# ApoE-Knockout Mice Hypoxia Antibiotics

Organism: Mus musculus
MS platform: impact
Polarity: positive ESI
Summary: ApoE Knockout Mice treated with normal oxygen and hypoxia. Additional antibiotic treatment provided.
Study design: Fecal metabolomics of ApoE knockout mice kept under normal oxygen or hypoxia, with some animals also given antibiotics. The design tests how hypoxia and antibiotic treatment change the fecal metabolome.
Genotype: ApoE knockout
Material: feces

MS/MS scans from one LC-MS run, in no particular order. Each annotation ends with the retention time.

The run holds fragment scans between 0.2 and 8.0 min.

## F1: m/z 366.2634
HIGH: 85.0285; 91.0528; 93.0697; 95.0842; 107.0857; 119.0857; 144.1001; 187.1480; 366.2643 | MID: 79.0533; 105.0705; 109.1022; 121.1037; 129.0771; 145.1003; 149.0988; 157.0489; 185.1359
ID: Ion formula C21H36NO4+; adduct and structure open. tR 2.7 min.
Annotated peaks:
  366.2643: C21H36NO4+ precursor
  187.1480: C14H19+
  157.0489: C7H9O4+
  145.1003: C11H13+
  119.0857: C9H11+
  107.0857: C8H11+
  105.0705: C8H9+
  93.0697: C7H9+
  85.0285: C4H5O2+
  79.0533: C6H7+

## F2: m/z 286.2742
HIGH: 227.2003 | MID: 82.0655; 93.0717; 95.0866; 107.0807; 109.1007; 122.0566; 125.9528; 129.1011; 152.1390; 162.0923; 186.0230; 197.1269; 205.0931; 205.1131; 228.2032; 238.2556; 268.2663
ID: Ion formula C17H36NO2+; adduct and structure open. tR 3.0 min.
Annotated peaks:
  227.2003: C14H27O2+ (C3H9N lost)
  109.1007: C8H13+
  82.0655: C5H8N+

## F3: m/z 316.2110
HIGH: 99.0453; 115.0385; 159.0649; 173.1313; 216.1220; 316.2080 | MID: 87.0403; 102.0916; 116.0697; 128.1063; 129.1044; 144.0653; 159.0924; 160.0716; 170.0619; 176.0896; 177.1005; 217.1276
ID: Ion formula C16H30NO5+; adduct and structure open. tR 1.7 min.
Annotated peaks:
  316.2080: C16H30NO5+ precursor
  216.1220: C10H18NO4+
  173.1313: C13H17+
  159.0649: C7H11O4+
  144.0653: C6H10NO3+
  128.1063: C7H14NO+
  116.0697: C5H10NO2+
  115.0385: C5H7O3+
  102.0916: C5H12NO+
Possible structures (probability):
  COC(=O)CCC(=O)OCCN1C(C)(C)CC(O)CC1(C)C as [M+H]+, p=20%
  Artemether, COC1OC2OC3(C)CCC4C(C)CCC(C1C)C24OO3 as [M+NH4]+, p=4%
  C=C(CC(=O)OC)OOCCN1C(C)(C)CC(O)CC1(C)C as [M+H]+, p=4%
  COC(=O)CCC(=O)OCCN1C(C)(C)CCC(O)C1(C)C as [M+H]+, p=4%
  other, p=68%

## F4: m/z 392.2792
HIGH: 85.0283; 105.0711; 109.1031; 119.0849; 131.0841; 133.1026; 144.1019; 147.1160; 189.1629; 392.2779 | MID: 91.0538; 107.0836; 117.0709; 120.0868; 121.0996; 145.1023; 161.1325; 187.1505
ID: Ion formula C23H38NO4+; adduct and structure open. tR 2.8 min.
Annotated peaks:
  392.2779: C23H38NO4+ precursor
  189.1629: C14H21+
  161.1325: C12H17+
  147.1160: C11H15+
  144.1019: C7H14NO2+
  119.0849: C9H11+
  91.0538: C7H7+
  85.0283: C4H5O2+

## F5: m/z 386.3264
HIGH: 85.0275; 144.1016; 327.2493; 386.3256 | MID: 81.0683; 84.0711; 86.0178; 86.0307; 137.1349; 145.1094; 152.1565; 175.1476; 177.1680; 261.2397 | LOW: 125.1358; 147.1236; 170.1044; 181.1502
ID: Ion formula C22H44NO4+; adduct and structure open. Class: Fatty Acyls. tR 3.6 min.
Annotated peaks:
  386.3256: C22H44NO4+ precursor
  175.1476: C13H19+
  144.1016: C7H14NO2+
  85.0275: C4H5O2+

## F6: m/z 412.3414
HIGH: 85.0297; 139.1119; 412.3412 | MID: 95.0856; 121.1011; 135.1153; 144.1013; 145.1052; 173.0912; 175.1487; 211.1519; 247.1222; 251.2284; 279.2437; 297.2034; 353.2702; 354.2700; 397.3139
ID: acylcarnitine; CAR 17:1; C24H45NO4; [M+H]+. Double-bond position and branching are not determined. tR 3.8 min.
Annotated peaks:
  412.3412: C24H46NO4+ precursor
  175.1487: C13H19+
  144.1013: C7H14NO2+
  139.1119: C9H15O+
  121.1011: C9H13+
  95.0856: C7H11+
